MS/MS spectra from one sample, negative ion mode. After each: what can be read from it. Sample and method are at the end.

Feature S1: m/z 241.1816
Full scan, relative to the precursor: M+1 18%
59.014 16 C2H3O2- loss of C12H22O
71.050 19 C4H7O- loss of C10H18O2
131.034 4
140.930 7
141.928 22
142.925 6
195.174 4
197.192 37 C13H25O- loss of CO2
223.172 7
241.182 100 C14H25O3- (precursor)
Assignment: Composition C14H25O3-; not identified further. (p = 0.99). RT = 798 s CE 40.

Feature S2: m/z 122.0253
66.035 20 C4H4N- loss of C2O2
94.030 100 C5H4NO- loss of CO
108.996 19
122.025 62 C6H4NO2- (precursor)
Assignment: Likely formula C6H5NO2 ([M-H]-, ion C6H4NO2-). (p = 0.93). RT = 802 s CE 40.
Possible structures for C6H5NO2 [M-H]- (probability): 3-Hydroxyisonicotinaldehyde, O=Cc1ccncc1O, p=12%; 1H-pyrrole-2,5-dicarbaldehyde, O=Cc1ccc(C=O)[nH]1, p=6%; 4-oxo-1H-pyridine-2-carbaldehyde, O=Cc1cc(=O)cc[nH]1, p=4%; 5-hydroxypyridine-2-carbaldehyde, O=Cc1ccc(O)cn1, p=3%; none of these, p=75%

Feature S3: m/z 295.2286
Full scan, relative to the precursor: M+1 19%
59.014 1 C2H3O2-
83.872 1
171.103 8 C9H15O3- loss of C9H16
183.104 1 C10H15O3- loss of C8H16
195.140 4 C12H19O2- loss of C6H12O
277.218 15 C18H29O2- loss of H2O
295.228 100 C18H31O3- (precursor)
Assignment: Composition C18H31O3-; not identified further. Likely class: Fatty Acyls. (p = 1.00). RT = 804 s CE 40.

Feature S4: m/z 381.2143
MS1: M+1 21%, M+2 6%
59.014 100 C2H3O2-
321.193 12 C15H29O7- loss of C2H4O2
Assignment: The ion is best explained as C17H33O9-. RT = 805 s CE 40.

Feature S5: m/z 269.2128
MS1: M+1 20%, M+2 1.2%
57.035 2 C3H5O-
67.005 2
97.066 8 C6H9O- loss of C10H20O2
110.886 2
110.895 1
113.097 4 C7H13O- loss of C9H16O2
201.936 2
223.208 2 C15H27O- loss of CH2O2
225.223 5 C15H29O- loss of CO2
251.202 7 C16H27O2- loss of H2O
269.213 100 C16H29O3- (precursor)
Assignment: Composition C16H29O3-; not identified further. (p = 1.00). RT = 809 s CE 40.

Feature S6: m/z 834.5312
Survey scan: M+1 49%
78.959 70 O3P-
152.996 61 C3H6O5P-
283.264 100 C18H35O2-
299.985 19
302.304 25
419.257 71 C21H40O6P-
523.288 18
644.316 19
661.906 21
747.492 64
804.059 22
Assignment: Likely formula C46H78NO10P ([M-H]-, ion C46H77NO10P-). Likely class: Glycerophospholipids. (p = 0.95). RT = 813 s CE 40.

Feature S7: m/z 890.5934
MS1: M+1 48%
75.030 25
281.250 88 C18H33O2-
302.290 100
327.234 71 C22H31O2-
328.031 31
436.042 32
495.592 32
558.874 31
816.559 44 C47H79NO8P- loss of C3H6O2
Assignment: Head-group and chain ions give phosphatidylcholine: PC 18:1_22:6, C48H82NO8P, [M+CH3COO]-. RT = 816 s CE 40.

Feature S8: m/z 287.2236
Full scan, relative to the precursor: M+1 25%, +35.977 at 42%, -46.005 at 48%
59.014 100 C2H3O2-
123.898 13
129.909 13
142.926 20
214.899 11
287.224 36 C16H31O4- (precursor)
Assignment: Composition C16H31O4-; not identified further. (p = 0.91). RT = 818 s CE 40.

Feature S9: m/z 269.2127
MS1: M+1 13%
57.035 4 C3H5O-
81.035 4 C5H5O- loss of C11H24O2
83.050 15 C5H7O- loss of C11H22O2
90.073 2
99.082 5 C6H11O- loss of C10H18O2
107.959 2
185.156 2 C11H21O2- loss of C5H8O
211.192 2
223.207 2 C15H27O- loss of CH2O2
225.223 6 C15H29O- loss of CO2
251.203 13 C16H27O2- loss of H2O
269.214 100 C16H29O3- (precursor)
Assignment: Composition C16H29O3-; not identified further. Likely class: Fatty Acyls. (p = 1.00). RT = 820 s CE 40.

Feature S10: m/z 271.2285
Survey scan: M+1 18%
58.052 1
83.050 2 C5H7O- loss of C11H24O2
85.066 10 C5H9O- loss of C11H22O2
105.961 1
167.930 2
169.160 7 C11H21O- loss of C5H10O2
225.223 15 C15H29O- loss of CH2O2
235.208 1 C16H27O- loss of 2 H2O
269.212 1
271.229 100 C16H31O3- (precursor)
Assignment: Composition C16H31O3-; not identified further. Likely class: Fatty Acyls. (p = 1.00). RT = 823 s CE 40.

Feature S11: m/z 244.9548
142.925 100 C3BrN2- loss of C2H5F3O
143.926 8
244.955 51 C5H5BrF3N2O- (precursor)
Assignment: Best formula C5H6BrF3N2O as [M-H]-; not identified further. RT = 823 s CE 40.

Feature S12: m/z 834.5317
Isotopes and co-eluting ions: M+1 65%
78.959 58 O3P-
96.971 8
101.134 9 C7H17-
151.062 9 C5H11O5-
152.997 44 C3H6O5P-
283.265 100 C18H35O2-
419.260 34
437.272 18 C28H37O4-
444.293 10 C30H38NO2-
642.383 8
652.196 10
747.495 39
Assignment: Likely formula C46H78NO10P ([M-H]-, ion C46H77NO10P-). Likely class: Glycerophospholipids. (p = 0.98). RT = 824 s CE 40.

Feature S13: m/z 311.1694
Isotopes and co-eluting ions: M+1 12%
59.014 6 C2H3O2-
86.955 3
183.012 21 C8H7O3S- loss of C9H20
197.029 24 C9H9O3S- loss of C8H18
211.044 3 C10H11O3S- loss of C7H16
249.224 8
311.170 100 C17H27O3S- (precursor)
Assignment: Likely formula C17H28O3S ([M-H]-, ion C17H27O3S-). Likely class: Benzene and substituted derivatives. (p = 0.99). RT = 825 s CE 40.
Possible structures for C17H28O3S [M-H]- (probability): 4-undecan-3-ylbenzenesulfonic acid, CCCCCCCCC(CC)c1ccc(S(=O)(=O)O)cc1, p=5%; 4-undecan-4-ylbenzenesulfonic acid, CCCCCCCC(CCC)c1ccc(S(=O)(=O)O)cc1 (in silico), p=4%; C11-LAS, CCCCCCC(CCCC)c1ccc(S(=O)(=O)O)cc1, p=3%; none of these, p=88%

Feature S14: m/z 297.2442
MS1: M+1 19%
73.075 1
113.097 1 C7H13O- loss of C11H20O2
116.929 1
139.113 1 C9H15O- loss of C9H18O2
149.010 2
149.128 1
155.146 1
157.088 3 C8H13O3- loss of C10H20
183.013 2
226.975 1
253.254 1 C17H33O- loss of CO2
279.234 4 C18H31O2- loss of H2O
291.811 1
297.244 100 C18H33O3- (precursor)
Assignment: Composition C18H33O3-; not identified further. Likely class: Fatty Acyls. (p = 1.00). RT = 828 s CE 40.

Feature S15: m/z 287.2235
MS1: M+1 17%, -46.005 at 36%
59.014 100 C2H3O2-
142.926 30
206.100 20
227.202 24 C14H27O2- loss of C2H4O2
232.241 21
241.218 20 C15H29O2- loss of CH2O2
287.224 87 C16H31O4- (precursor)
Assignment: Composition C16H31O4-; not identified further. (p = 1.00). RT = 829 s CE 40.

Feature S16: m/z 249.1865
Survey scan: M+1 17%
64.000 5
80.981 5
83.050 8 C5H7O- loss of C11H18O
160.090 16 C11H12O-•
177.017 5
219.175 21 C15H23O- loss of CH2O
235.171 41 C15H23O2- loss of CH2
249.187 100 C16H25O2- (precursor)
Assignment: Likely formula C16H26O2 ([M-H]-, ion C16H25O2-). Likely class: Benzene and substituted derivatives. (p = 0.97). RT = 830 s CE 40.
Possible structures for C16H26O2 [M-H]- (probability): 2,6-ditert-butyl-4-(methoxymethyl)phenol, COCc1cc(C(C)(C)C)c(O)c(C(C)(C)C)c1, p=23%; 4-(methoxymethyl)-2,6-bis(2-methylpropyl)phenol, COCc1cc(CC(C)C)c(O)c(CC(C)C)c1, p=6%; Cc1cc(C(C)(C)CC(C)(C)C)cc(CO)c1O, p=6%; 2,6-di(butan-2-yl)-4-(methoxymethyl)phenol, CCC(C)c1cc(COC)cc(C(C)CC)c1O, p=4%; none of these, p=61%

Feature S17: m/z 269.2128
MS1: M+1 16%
57.035 12 C3H5O-
59.014 50 C2H3O2-
71.014 8 C3H3O2- loss of C13H26O
197.192 19 C13H25O- loss of C3H4O2
225.223 2 C15H29O- loss of CO2
251.202 3 C16H27O2- loss of H2O
269.214 100 C16H29O3- (precursor)
Assignment: Composition C16H29O3-; not identified further. Likely class: Fatty Acyls. (p = 1.00). RT = 830 s CE 40.

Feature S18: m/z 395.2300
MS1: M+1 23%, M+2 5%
59.014 100 C2H3O2-
150.989 4
302.306 3
335.209 9 C16H31O7- loss of C2H4O2
Assignment: The ion is best explained as C18H35O9-. RT = 833 s CE 40.

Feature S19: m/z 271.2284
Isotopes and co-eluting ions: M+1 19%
57.035 2 C3H5O-
59.014 1 C2H3O2-
71.050 10 C4H7O-
85.066 1 C5H9O- loss of C11H22O2
87.046 1
181.160 1 C12H21O- loss of C4H10O2
183.176 10 C12H23O- loss of C4H8O2
197.192 12 C13H25O- loss of C3H6O2
225.223 21 C15H29O- loss of CH2O2
225.248 1
253.218 2 C16H29O2- loss of H2O
269.214 2
271.229 100 C16H31O3- (precursor)
Assignment: Composition C16H31O3-; not identified further. Likely class: Fatty Acyls. (p = 1.00). RT = 833 s CE 40.

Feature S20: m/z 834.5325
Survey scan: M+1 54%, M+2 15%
58.944 6
73.079 7
78.959 73 O3P-
96.970 8 H2O4P-
122.074 6
139.870 6
152.996 58 C3H6O5P-
190.987 6
283.265 100 C18H35O2-
303.122 6 C10H24O8P-
327.235 9 C22H31O2-
419.257 56 C21H40O6P-
437.266 17
463.229 9 C25H36O6P-
532.935 7
747.497 44 C43H72O8P- loss of C3H5NO2
834.522 9 C46H77NO10P- (precursor)
Assignment: [M-H]- of PS 18:0_22:6, C46H78NO10P (rule-based lipid annotation). RT = 834 s CE 40.

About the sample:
Organism: Mus musculus
Acquired on: Thermo Q Exactive HF hybrid Orbitrap
Genotype: Shank3b knockout
Material: anterior cingulate cortex
Sample: treatment: KO; sample source: Anterior Cingulate Cortex
Data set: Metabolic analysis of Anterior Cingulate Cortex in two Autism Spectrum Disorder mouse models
